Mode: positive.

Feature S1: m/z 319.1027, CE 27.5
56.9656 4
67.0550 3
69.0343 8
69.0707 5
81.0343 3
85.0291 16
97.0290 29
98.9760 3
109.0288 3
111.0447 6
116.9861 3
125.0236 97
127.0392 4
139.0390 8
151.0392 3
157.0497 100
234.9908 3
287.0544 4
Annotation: Ion C13H19O9+, likely [M+H]+ of C13H18O9; structure open.
Peaks:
- 69.0343 C4H5O+
- 69.0707 C5H9+
- 85.0291 C4H5O2+
- 97.0290 C5H5O2+
- 111.0447 C6H7O2+
- 125.0236 C6H5O3+
- 139.0390 C7H7O3+
- 157.0497 C7H9O4+

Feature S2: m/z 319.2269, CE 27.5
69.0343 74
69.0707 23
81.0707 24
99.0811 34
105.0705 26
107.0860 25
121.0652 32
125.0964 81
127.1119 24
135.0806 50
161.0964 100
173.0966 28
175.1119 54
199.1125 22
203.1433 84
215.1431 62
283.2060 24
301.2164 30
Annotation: Composition C20H31O3+; not identified further.
Peaks:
- 69.0343 C4H5O+
- 69.0707 C5H9+
- 81.0707 C6H9+
- 99.0811 C6H11O+
- 105.0705 C8H9+
- 107.0860 C8H11+
- 121.0652 C8H9O+
- 125.0964 C8H13O+
- 127.1119 C8H15O+
- 135.0806 C9H11O+
- 161.0964 C11H13O+
- 173.0966 C12H13O+
- 175.1119 C12H15O+
- 203.1433 C14H19O+
- 215.1431 C15H19O+
- 283.2060 C20H27O+ (2 H2O lost)
- 301.2164 C20H29O2+ (H2O lost)

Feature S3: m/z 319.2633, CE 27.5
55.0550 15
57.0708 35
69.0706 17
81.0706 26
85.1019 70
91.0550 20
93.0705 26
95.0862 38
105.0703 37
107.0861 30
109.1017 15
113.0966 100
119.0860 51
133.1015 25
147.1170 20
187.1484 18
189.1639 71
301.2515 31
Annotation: Composition C21H35O2+; not identified further.
Structure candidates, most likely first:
- 17% 3alpha-hydroxy-5alpha-pregnan-20-one, CC(=O)C1CCC2C3CCC4CC(O)CCC4(C)C3CCC12C as [M+H]+
- 5% CCCCCC(O)C=CC1C(O)CC2C=C(CCCCCO)CC21 as [M+H-H2O]+
- 3% CCCCCC(O)C=CC1CCC(O)C1CC=CCCCC(C)=O as [M+H-H2O]+
- 75% something else
Peaks:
- 55.0550 C4H7+
- 57.0708 C4H9+
- 69.0706 C5H9+
- 81.0706 C6H9+
- 85.1019 C6H13+
- 91.0550 C7H7+
- 93.0705 C7H9+
- 95.0862 C7H11+
- 105.0703 C8H9+
- 107.0861 C8H11+
- 109.1017 C8H13+
- 113.0966 C7H13O+
- 119.0860 C9H11+
- 133.1015 C10H13+
- 147.1170 C11H15+
- 187.1484 C14H19+
- 189.1639 C14H21+

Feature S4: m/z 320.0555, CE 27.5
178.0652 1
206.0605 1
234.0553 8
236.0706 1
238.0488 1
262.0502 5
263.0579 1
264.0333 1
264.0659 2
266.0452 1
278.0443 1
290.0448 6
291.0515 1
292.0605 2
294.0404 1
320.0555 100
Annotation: Ion C18H10NO5+, likely [M+H]+ of C18H9NO5; structure open.
Structure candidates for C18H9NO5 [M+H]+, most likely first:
- 29% Hernandonine, O=C1c2ccc3c(c2-c2c4c(cc5ccnc1c25)OCO4)OCO3
- 9% Cassameridine, O=C1c2cc3c(cc2-c2c4c(cc5ccnc1c25)OCO4)OCO3
- 5% O=C1C=Nc2cc3ccc4c(c3c3c5c(cc1c23)OCO5)OCO4
- 57% something else
Peaks:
- 206.0605 C14H8NO+
- 234.0553 C15H8NO2+ (C3H2O3 lost)
- 236.0706 C15H10NO2+ (C3O3 lost)
- 263.0579 C16H9NO3+•
- 264.0659 C16H10NO3+ (C2O2 lost)
- 266.0452 C15H8NO4+ (C3H2O lost)
- 292.0605 C17H10NO4+ (CO lost)
- 320.0555 C18H10NO5+ precursor

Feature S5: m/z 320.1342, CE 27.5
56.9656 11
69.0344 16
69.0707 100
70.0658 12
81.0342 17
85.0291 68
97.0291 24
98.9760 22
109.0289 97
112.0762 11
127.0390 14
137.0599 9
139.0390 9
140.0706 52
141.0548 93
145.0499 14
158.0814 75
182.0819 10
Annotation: Ion C13H22NO8+, likely [M+H]+ of C13H21NO8; structure open.
Peaks:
- 69.0344 C4H5O+
- 69.0707 C5H9+
- 70.0658 C4H8N+
- 81.0342 C5H5O+
- 85.0291 C4H5O2+
- 97.0291 C5H5O2+
- 109.0289 C6H5O2+
- 112.0762 C6H10NO+
- 127.0390 C6H7O3+
- 137.0599 C8H9O2+
- 139.0390 C7H7O3+
- 140.0706 C7H10NO2+
- 141.0548 C7H9O3+
- 145.0499 C6H9O4+
- 158.0814 C7H12NO3+
- 182.0819 C9H12NO3+

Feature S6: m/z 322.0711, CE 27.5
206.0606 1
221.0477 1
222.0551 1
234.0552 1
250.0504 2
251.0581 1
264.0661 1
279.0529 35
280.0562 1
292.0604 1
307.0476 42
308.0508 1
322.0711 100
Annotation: Ion C18H12NO5+, likely [M+H]+ of C18H11NO5; structure open.
Structure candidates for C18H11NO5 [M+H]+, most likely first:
- 16% COC1=CC(=O)c2c(c(=O)c3[nH]ccc4cc5c(c2c4=3)OCO5)=C1
- 7% COc1cc(O)cc2c1-c1c3c(cc4ccnc(c14)C2=O)OCO3
- 5% COc1cccc2c(=O)[nH]c3c(c12)C(=O)c1cc2c(cc1-3)OCO2
- 3% COc1cccc2c1cc1c3c(cc4c(c32)OCO4)C(=O)C(=O)N1
- 3% 7-oxohernangerine, COc1c(O)ccc2c1-c1c3c(cc4ccnc(c14)C2=O)OCO3
- 66% something else
Peaks:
- 250.0504 C15H8NO3+ (C3H4O2 lost)
- 279.0529 C16H9NO4+•
- 307.0476 C17H9NO5+•
- 322.0711 C18H12NO5+ precursor

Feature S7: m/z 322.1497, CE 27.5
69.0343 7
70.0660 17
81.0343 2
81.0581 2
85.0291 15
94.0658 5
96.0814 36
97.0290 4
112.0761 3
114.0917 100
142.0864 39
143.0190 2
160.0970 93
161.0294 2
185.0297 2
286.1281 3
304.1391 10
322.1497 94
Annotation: Ion C13H24NO8+, likely [M+H]+ of C13H23NO8; structure open.
Structure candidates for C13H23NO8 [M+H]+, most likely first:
- 15% O=C(O)C1CCCN1CCOC1OC(CO)C(O)C(O)C1O (in silico)
- 85% something else
Peaks:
- 69.0343 C4H5O+
- 70.0660 C4H8N+
- 85.0291 C4H5O2+
- 94.0658 C6H8N+
- 96.0814 C6H10N+
- 114.0917 C6H12NO+
- 142.0864 C7H12NO2+
- 160.0970 C7H14NO3+
- 304.1391 C13H22NO7+ (H2O lost)
- 322.1497 C13H24NO8+ precursor

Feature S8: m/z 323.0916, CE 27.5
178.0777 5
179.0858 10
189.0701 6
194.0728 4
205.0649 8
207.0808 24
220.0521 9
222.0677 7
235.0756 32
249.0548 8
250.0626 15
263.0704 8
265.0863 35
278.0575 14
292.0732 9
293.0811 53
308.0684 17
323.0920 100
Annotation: Composition C19H15O5+; not identified further.
Peaks:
- 179.0858 C14H11+
- 189.0701 C15H9+
- 205.0649 C15H9O+
- 207.0808 C15H11O+
- 220.0521 C15H8O2+•
- 222.0677 C15H10O2+•
- 235.0756 C16H11O2+ (C3H4O3 lost)
- 249.0548 C16H9O3+ (C3H6O2 lost)
- 250.0626 C16H10O3+•
- 263.0704 C17H11O3+ (C2H4O2 lost)
- 265.0863 C17H13O3+ (C2H2O2 lost)
- 278.0575 C17H10O4+•
- 292.0732 C18H12O4+•
- 293.0811 C18H13O4+ (CH2O lost)
- 308.0684 C18H12O5+•
- 323.0920 C19H15O5+ precursor

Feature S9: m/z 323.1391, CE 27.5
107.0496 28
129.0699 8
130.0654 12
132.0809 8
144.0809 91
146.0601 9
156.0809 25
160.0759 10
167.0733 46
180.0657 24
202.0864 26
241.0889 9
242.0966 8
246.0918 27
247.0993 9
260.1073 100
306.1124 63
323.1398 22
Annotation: Ion C19H19N2O3+, likely [M+H]+ of C19H18N2O3; structure open.
Peaks:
- 107.0496 C7H7O+
- 129.0699 C10H9+
- 130.0654 C9H8N+
- 132.0809 C9H10N+
- 144.0809 C10H10N+
- 146.0601 C9H8NO+
- 156.0809 C11H10N+
- 160.0759 C10H10NO+
- 167.0733 C12H9N+•
- 180.0657 C9H10NO3+
- 202.0864 C12H12NO2+
- 242.0966 C18H12N+ (CH7NO3 lost)
- 246.0918 C17H12NO+ (C2H7NO2 lost)
- 260.1073 C18H14NO+ (CH5NO2 lost)
- 306.1124 C19H16NO3+ (NH3 lost)
- 323.1398 C19H19N2O3+ precursor

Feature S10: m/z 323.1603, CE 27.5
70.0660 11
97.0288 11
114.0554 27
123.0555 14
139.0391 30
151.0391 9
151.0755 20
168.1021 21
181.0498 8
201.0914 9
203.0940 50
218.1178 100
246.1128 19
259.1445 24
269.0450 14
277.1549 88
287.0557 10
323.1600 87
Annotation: Ion C16H23N2O5+, likely [M+H]+ of C16H22N2O5; structure open.
Structure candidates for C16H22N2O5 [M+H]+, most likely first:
- 19% CC(=O)NCCCC(NC(Cc1ccccc1)C(=O)O)C(=O)O (in silico)
- 81% something else
Peaks:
- 70.0660 C4H8N+
- 97.0288 C5H5O2+
- 114.0554 C5H8NO2+
- 123.0555 C6H7N2O+
- 139.0391 C7H7O3+
- 151.0391 C8H7O3+
- 151.0755 C9H11O2+
- 168.1021 C9H14NO2+
- 181.0498 C9H9O4+
- 201.0914 C13H13O2+
- 203.0940 C12H13NO2+•
- 218.1178 C13H16NO2+
- 246.1128 C14H16NO3+ (C2H7NO2 lost)
- 259.1445 C15H19N2O2+ (CH2O2 + H2O lost)
- 277.1549 C15H21N2O3+ (CH2O2 lost)
- 323.1600 C16H23N2O5+ precursor

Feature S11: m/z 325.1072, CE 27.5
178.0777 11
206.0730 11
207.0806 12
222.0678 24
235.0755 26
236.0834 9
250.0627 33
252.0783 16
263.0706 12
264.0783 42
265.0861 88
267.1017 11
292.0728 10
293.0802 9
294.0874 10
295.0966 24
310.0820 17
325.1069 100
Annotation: Composition C19H17O5+; not identified further.
Peaks:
- 178.0777 C14H10+•
- 206.0730 C15H10O+•
- 207.0806 C15H11O+
- 222.0678 C15H10O2+•
- 235.0755 C16H11O2+ (C3H6O3 lost)
- 236.0834 C16H12O2+•
- 250.0627 C16H10O3+•
- 252.0783 C16H12O3+•
- 263.0706 C17H11O3+ (C2H6O2 lost)
- 264.0783 C17H12O3+•
- 265.0861 C17H13O3+ (C2H4O2 lost)
- 267.1017 C17H15O3+ (C2H2O2 lost)
- 292.0728 C18H12O4+•
- 295.0966 C18H15O4+ (CH2O lost)
- 325.1069 C19H17O5+ precursor

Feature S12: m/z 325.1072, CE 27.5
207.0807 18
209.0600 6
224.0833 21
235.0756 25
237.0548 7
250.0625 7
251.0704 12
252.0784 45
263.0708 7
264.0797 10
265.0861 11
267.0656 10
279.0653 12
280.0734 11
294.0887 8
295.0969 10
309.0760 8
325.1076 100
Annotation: Composition C19H17O5+; not identified further.
Peaks:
- 207.0807 C15H11O+
- 209.0600 C14H9O2+
- 224.0833 C15H12O2+•
- 235.0756 C16H11O2+ (C3H6O3 lost)
- 237.0548 C15H9O3+ (C4H8O2 lost)
- 250.0625 C16H10O3+•
- 251.0704 C16H11O3+ (C3H6O2 lost)
- 252.0784 C16H12O3+•
- 263.0708 C17H11O3+ (C2H6O2 lost)
- 264.0797 C17H12O3+•
- 265.0861 C17H13O3+ (C2H4O2 lost)
- 267.0656 C16H11O4+ (C3H6O lost)
- 279.0653 C17H11O4+ (C2H6O lost)
- 280.0734 C17H12O4+•
- 294.0887 C18H14O4+•
- 295.0969 C18H15O4+ (CH2O lost)
- 309.0760 C18H13O5+ (CH4 lost)
- 325.1076 C19H17O5+ precursor

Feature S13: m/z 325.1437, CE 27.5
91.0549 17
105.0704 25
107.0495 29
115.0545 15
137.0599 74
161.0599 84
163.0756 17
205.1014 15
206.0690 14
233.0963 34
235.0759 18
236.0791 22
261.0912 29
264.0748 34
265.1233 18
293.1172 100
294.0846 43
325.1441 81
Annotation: Composition C20H21O4+; not identified further.
Peaks:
- 91.0549 C7H7+
- 105.0704 C8H9+
- 107.0495 C7H7O+
- 115.0545 C9H7+
- 137.0599 C8H9O2+
- 161.0599 C10H9O2+
- 163.0756 C10H11O2+
- 205.1014 C16H13+
- 233.0963 C17H13O+ (C3H8O3 lost)
- 235.0759 C16H11O2+ (C4H10O2 lost)
- 261.0912 C18H13O2+ (C2H8O2 lost)
- 265.1233 C18H17O2+ (C2H4O2 lost)
- 293.1172 C19H17O3+ (CH4O lost)
- 325.1441 C20H21O4+ precursor

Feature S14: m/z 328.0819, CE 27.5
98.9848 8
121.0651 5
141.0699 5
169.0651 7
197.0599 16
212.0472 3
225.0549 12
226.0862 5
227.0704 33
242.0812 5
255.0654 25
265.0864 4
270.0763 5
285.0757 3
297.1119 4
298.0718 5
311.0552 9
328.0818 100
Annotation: Composition C17H14NO6+; not identified further.
Peaks:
- 121.0651 C8H9O+
- 141.0699 C11H9+
- 169.0651 C12H9O+
- 197.0599 C13H9O2+
- 225.0549 C14H9O3+
- 226.0862 C14H12NO2+
- 227.0704 C14H11O3+
- 242.0812 C14H12NO3+ (C3H2O3 lost)
- 255.0654 C15H11O4+ (C2H3NO2 lost)
- 270.0763 C15H12NO4+ (C2H2O2 lost)
- 285.0757 C16H13O5+ (HNCO lost)
- 298.0718 C16H12NO5+ (CH2O lost)
- 311.0552 C17H11O6+ (NH3 lost)
- 328.0818 C17H14NO6+ precursor

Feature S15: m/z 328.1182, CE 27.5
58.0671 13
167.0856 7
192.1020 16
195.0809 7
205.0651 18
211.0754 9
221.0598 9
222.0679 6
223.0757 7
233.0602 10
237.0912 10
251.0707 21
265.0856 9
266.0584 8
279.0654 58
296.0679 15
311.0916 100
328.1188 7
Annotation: Best ion formula, uncertain: C18H18NO5+.
Peaks:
- 167.0856 C13H11+
- 192.1020 C11H14NO2+
- 195.0809 C14H11O+
- 205.0651 C15H9O+
- 211.0754 C14H11O2+
- 221.0598 C15H9O2+
- 223.0757 C15H11O2+
- 233.0602 C16H9O2+ (C2H9NO3 lost)
- 237.0912 C16H13O2+ (C2H5NO3 lost)
- 251.0707 C16H11O3+ (C2H7NO2 lost)
- 265.0856 C17H13O3+ (CH5NO2 lost)
- 279.0654 C17H11O4+ (CH7NO lost)
- 296.0679 C17H12O5+•
- 311.0916 C18H15O5+ (NH3 lost)
- 328.1188 C18H18NO5+ precursor

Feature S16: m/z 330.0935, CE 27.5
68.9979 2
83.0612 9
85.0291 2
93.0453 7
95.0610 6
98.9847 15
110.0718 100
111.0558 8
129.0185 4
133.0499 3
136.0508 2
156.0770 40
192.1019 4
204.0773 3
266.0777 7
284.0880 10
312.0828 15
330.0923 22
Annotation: Ion C12H16N3O8+, likely [M+H]+ of C12H15N3O8; structure open. Class: Carboxylic acids and derivatives.
Structure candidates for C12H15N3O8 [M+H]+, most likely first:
- 13% O=C(O)CC(O)(CC(=O)NC(Cc1cnc[nH]1)C(=O)O)C(=O)O (in silico)
- 6% O=C(O)CC(O)(CC(=O)O)C(=O)NC(Cc1cnc[nH]1)C(=O)O (in silico)
- 81% something else
Peaks:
- 83.0612 C4H7N2+
- 93.0453 C5H5N2+
- 95.0610 C5H7N2+
- 110.0718 C5H8N3+
- 111.0558 C5H7N2O+
- 129.0185 C5H5O4+
- 156.0770 C6H10N3O2+
- 192.1019 C11H14NO2+
- 266.0777 C11H12N3O5+ (CH2O2 + H2O lost)
- 284.0880 C11H14N3O6+ (CH2O2 lost)
- 312.0828 C12H14N3O7+ (H2O lost)
- 330.0923 C12H16N3O8+ precursor

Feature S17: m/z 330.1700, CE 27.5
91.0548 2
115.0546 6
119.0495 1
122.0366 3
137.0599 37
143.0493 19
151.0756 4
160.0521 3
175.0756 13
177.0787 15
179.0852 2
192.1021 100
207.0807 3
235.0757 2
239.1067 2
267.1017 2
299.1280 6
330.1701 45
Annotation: Neutral formula C19H23NO4 ([M+H]+); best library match Reticuline, SMILES COc1ccc(CC2c3cc(O)c(OC)cc3CCN2C)cc1O. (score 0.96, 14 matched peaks).
Peaks:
- 91.0548 C7H7+ benzyl/tropylium
- 115.0546 C9H7+
- 119.0495 C8H7O+
- 137.0599 C8H9O2+ (*Cc1ccc(OC)c(O)c1)
- 143.0493 C10H7O+
- 151.0756 C9H11O2+
- 175.0756 C11H11O2+
- 177.0787 C10H11NO2+•
- 192.1021 C11H14NO2+ (*C1c2cc(O)c(OC)cc2CCN1C)
- 235.0757 C16H11O2+ (C3H13NO2 lost)
- 239.1067 C16H15O2+ (C3H9NO2 lost)
- 267.1017 C17H15O3+ (C2H9NO lost)
- 299.1280 C18H19O4+ (CH5N lost)
- 330.1701 C19H24NO4+ precursor

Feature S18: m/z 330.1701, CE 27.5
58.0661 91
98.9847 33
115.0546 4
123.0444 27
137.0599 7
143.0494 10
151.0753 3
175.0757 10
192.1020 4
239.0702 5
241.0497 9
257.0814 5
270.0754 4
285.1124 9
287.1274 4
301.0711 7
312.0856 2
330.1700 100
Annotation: Ion C19H24NO4+, likely [M]+ of C19H24NO4; structure open.
Structure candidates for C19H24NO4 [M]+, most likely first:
- 25% COc1cc2c(cc1O)C(Cc1ccc(O)c(O)c1)[N+](C)(C)CC2
- 9% COc1cc2c(cc1O)CC[N+](C)(C)C2Cc1ccc(O)c(O)c1 (in silico)
- 66% something else
Peaks:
- 58.0661 C3H8N+
- 115.0546 C9H7+
- 123.0444 C7H7O2+
- 137.0599 C8H9O2+
- 143.0494 C10H7O+
- 175.0757 C11H11O2+
- 257.0814 C15H13O4+ (C4H11N lost)
- 285.1124 C17H17O4+ (C2H7N lost)
- 330.1700 C19H24NO4+ precursor

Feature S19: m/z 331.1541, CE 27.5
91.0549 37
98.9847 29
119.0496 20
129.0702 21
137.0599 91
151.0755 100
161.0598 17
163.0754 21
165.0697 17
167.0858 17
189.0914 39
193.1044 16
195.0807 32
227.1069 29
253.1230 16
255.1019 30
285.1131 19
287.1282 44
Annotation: Composition C19H23O5+; not identified further.
Peaks:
- 91.0549 C7H7+
- 119.0496 C8H7O+
- 129.0702 C10H9+
- 137.0599 C8H9O2+
- 151.0755 C9H11O2+
- 161.0598 C10H9O2+
- 163.0754 C10H11O2+
- 165.0697 C13H9+
- 167.0858 C13H11+
- 189.0914 C12H13O2+
- 195.0807 C14H11O+
- 227.1069 C15H15O2+
- 253.1230 C17H17O2+ (C2H6O3 lost)
- 255.1019 C16H15O3+ (C3H8O2 lost)
- 285.1131 C17H17O4+ (C2H6O lost)
- 287.1282 C17H19O4+ (C2H4O lost)

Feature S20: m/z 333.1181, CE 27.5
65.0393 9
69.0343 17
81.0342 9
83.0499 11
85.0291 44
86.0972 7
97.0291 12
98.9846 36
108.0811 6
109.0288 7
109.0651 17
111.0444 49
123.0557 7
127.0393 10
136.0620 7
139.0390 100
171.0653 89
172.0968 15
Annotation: Ion C14H21O9+, likely [M+H]+ of C14H20O9; structure open. Class: Organooxygen compounds.
Structure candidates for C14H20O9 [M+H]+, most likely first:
- 7% Koaburaside, COc1cc(OC2OC(CO)C(O)C(O)C2O)cc(OC)c1O
- 3% Leonuriside A, COc1cc(O)cc(OC)c1OC1OC(CO)C(O)C(O)C1O
- 90% something else
Peaks:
- 65.0393 C5H5+
- 69.0343 C4H5O+
- 81.0342 C5H5O+
- 83.0499 C5H7O+
- 85.0291 C4H5O2+
- 97.0291 C5H5O2+
- 109.0288 C6H5O2+
- 109.0651 C7H9O+
- 111.0444 C6H7O2+
- 127.0393 C6H7O3+
- 139.0390 C7H7O3+
- 171.0653 C8H11O4+

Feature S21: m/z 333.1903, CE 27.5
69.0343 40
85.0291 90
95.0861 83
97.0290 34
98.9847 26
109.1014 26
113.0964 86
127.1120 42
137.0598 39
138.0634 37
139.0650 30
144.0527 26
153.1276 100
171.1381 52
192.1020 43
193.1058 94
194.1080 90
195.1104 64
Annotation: Composition C16H29O7+; not identified further.
Peaks:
- 69.0343 C4H5O+
- 85.0291 C4H5O2+
- 95.0861 C7H11+
- 97.0290 C5H5O2+
- 109.1014 C8H13+
- 113.0964 C7H13O+
- 127.1120 C8H15O+
- 137.0598 C8H9O2+
- 153.1276 C10H17O+
- 171.1381 C10H19O2+

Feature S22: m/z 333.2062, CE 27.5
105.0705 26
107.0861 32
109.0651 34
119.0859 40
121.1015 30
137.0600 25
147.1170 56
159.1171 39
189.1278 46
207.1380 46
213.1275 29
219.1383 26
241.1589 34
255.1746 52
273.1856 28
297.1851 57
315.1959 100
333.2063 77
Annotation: Composition C20H29O4+; not identified further.
Peaks:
- 105.0705 C8H9+
- 107.0861 C8H11+
- 109.0651 C7H9O+
- 119.0859 C9H11+
- 121.1015 C9H13+
- 137.0600 C8H9O2+
- 147.1170 C11H15+
- 159.1171 C12H15+
- 189.1278 C13H17O+
- 207.1380 C13H19O2+
- 213.1275 C15H17O+
- 219.1383 C14H19O2+
- 241.1589 C17H21O+ (C3H8O3 lost)
- 255.1746 C18H23O+ (C2H6O3 lost)
- 273.1856 C18H25O2+ (C2H4O2 lost)
- 297.1851 C20H25O2+ (2 H2O lost)
- 315.1959 C20H27O3+ (H2O lost)
- 333.2063 C20H29O4+ precursor

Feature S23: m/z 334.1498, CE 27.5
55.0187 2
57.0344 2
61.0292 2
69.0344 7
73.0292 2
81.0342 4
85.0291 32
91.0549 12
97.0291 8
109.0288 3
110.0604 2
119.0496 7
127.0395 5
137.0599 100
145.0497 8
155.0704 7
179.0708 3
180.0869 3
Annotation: Ion C14H24NO8+, likely [M+NH4]+ of C14H20O8; structure open. Class: Organooxygen compounds.
Structure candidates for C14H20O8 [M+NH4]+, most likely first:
- 20% 2-Hydroxy-4-(2-hydroxyethyl)phenyl-beta-D-glucopyranoside, OCCc1ccc(OC2OC(CO)C(O)C(O)C2O)c(O)c1
- 9% Cimidahurinine, OCCc1ccc(O)c(OC2OC(CO)C(O)C(O)C2O)c1
- 71% something else
Peaks:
- 69.0344 C4H5O+
- 85.0291 C4H5O2+
- 91.0549 C7H7+
- 97.0291 C5H5O2+
- 119.0496 C8H7O+
- 127.0395 C6H7O3+
- 137.0599 C8H9O2+
- 145.0497 C6H9O4+
- 155.0704 C8H11O3+

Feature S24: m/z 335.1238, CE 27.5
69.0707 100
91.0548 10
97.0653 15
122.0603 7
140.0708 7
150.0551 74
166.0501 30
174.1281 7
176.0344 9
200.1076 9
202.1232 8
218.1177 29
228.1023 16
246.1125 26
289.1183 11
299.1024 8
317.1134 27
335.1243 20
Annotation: Composition C16H19N2O6+; not identified further.
Peaks:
- 69.0707 C5H9+
- 91.0548 C7H7+
- 97.0653 C6H9O+
- 122.0603 C7H8NO+
- 140.0708 C7H10NO2+
- 150.0551 C8H8NO2+
- 166.0501 C8H8NO3+
- 174.1281 C12H16N+
- 176.0344 C9H6NO3+
- 200.1076 C13H14NO+
- 202.1232 C13H16NO+
- 218.1177 C13H16NO2+
- 228.1023 C14H14NO2+
- 246.1125 C14H16NO3+ (C2H3NO3 lost)
- 289.1183 C15H17N2O4+ (CH2O2 lost)
- 299.1024 C16H15N2O4+ (2 H2O lost)
- 317.1134 C16H17N2O5+ (H2O lost)
- 335.1243 C16H19N2O6+ precursor

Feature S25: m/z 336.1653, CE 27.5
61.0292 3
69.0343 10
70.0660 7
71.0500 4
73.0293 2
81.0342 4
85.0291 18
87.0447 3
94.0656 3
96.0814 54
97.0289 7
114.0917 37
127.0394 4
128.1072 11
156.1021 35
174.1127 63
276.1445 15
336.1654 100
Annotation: Ion C14H26NO8+, likely [M+H]+ of C14H25NO8; structure open.
Peaks:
- 61.0292 C2H5O2+
- 69.0343 C4H5O+
- 70.0660 C4H8N+
- 71.0500 C4H7O+
- 81.0342 C5H5O+
- 85.0291 C4H5O2+
- 87.0447 C4H7O2+
- 94.0656 C6H8N+
- 96.0814 C6H10N+
- 97.0289 C5H5O2+
- 114.0917 C6H12NO+
- 127.0394 C6H7O3+
- 128.1072 C7H14NO+
- 156.1021 C8H14NO2+
- 174.1127 C8H16NO3+
- 276.1445 C12H22NO6+ (C2H4O2 lost)
- 336.1654 C14H26NO8+ precursor

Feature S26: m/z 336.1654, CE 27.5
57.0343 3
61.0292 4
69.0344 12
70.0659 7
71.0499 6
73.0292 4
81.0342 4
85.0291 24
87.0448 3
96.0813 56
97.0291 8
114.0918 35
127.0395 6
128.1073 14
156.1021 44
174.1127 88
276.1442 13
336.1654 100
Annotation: Ion C14H26NO8+, likely [M+H]+ of C14H25NO8; structure open.
Peaks:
- 61.0292 C2H5O2+
- 69.0344 C4H5O+
- 70.0659 C4H8N+
- 71.0499 C4H7O+
- 81.0342 C5H5O+
- 85.0291 C4H5O2+
- 96.0813 C6H10N+
- 97.0291 C5H5O2+
- 114.0918 C6H12NO+
- 127.0395 C6H7O3+
- 128.1073 C7H14NO+
- 156.1021 C8H14NO2+
- 174.1127 C8H16NO3+
- 276.1442 C12H22NO6+ (C2H4O2 lost)
- 336.1654 C14H26NO8+ precursor

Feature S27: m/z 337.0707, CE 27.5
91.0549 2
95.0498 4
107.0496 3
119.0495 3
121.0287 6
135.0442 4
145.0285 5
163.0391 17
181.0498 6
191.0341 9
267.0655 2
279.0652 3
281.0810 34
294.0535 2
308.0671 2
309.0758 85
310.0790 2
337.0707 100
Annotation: Ion C19H13O6+, likely [M+H]+ of C19H12O6; structure open.
Peaks:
- 121.0287 C7H5O2+
- 135.0442 C8H7O2+
- 145.0285 C9H5O2+
- 163.0391 C9H7O3+
- 191.0341 C10H7O4+
- 281.0810 C17H13O4+ (C2O2 lost)
- 309.0758 C18H13O5+ (CO lost)
- 337.0707 C19H13O6+ precursor

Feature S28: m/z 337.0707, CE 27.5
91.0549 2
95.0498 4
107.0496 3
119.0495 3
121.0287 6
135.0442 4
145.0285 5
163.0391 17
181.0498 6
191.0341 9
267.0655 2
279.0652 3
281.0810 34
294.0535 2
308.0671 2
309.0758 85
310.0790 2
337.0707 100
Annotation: Ion C19H13O6+, likely [M+H]+ of C19H12O6; structure open.
Peaks:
- 121.0287 C7H5O2+
- 135.0442 C8H7O2+
- 145.0285 C9H5O2+
- 163.0391 C9H7O3+
- 191.0341 C10H7O4+
- 281.0810 C17H13O4+ (C2O2 lost)
- 309.0758 C18H13O5+ (CO lost)
- 337.0707 C19H13O6+ precursor

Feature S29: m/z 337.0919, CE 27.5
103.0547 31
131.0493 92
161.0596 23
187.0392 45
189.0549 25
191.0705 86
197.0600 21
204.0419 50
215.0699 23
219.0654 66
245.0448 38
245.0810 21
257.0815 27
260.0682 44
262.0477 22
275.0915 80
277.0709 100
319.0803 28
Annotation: Composition C16H17O8+; not identified further.
Peaks:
- 103.0547 C8H7+
- 131.0493 C9H7O+
- 161.0596 C10H9O2+
- 187.0392 C11H7O3+
- 189.0549 C11H9O3+
- 191.0705 C11H11O3+
- 197.0600 C13H9O2+
- 204.0419 C11H8O4+•
- 215.0699 C13H11O3+
- 219.0654 C12H11O4+
- 245.0448 C13H9O5+ (C3H8O3 lost)
- 245.0810 C14H13O4+ (C2H4O4 lost)
- 257.0815 C15H13O4+ (CH4O4 lost)
- 260.0682 C14H12O5+•
- 262.0477 C13H10O6+•
- 275.0915 C15H15O5+ (CH2O3 lost)
- 277.0709 C14H13O6+ (C2H4O2 lost)

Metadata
Source given for the study: Laurus nobilis
Mass spectrometer: Q Exactive
Study: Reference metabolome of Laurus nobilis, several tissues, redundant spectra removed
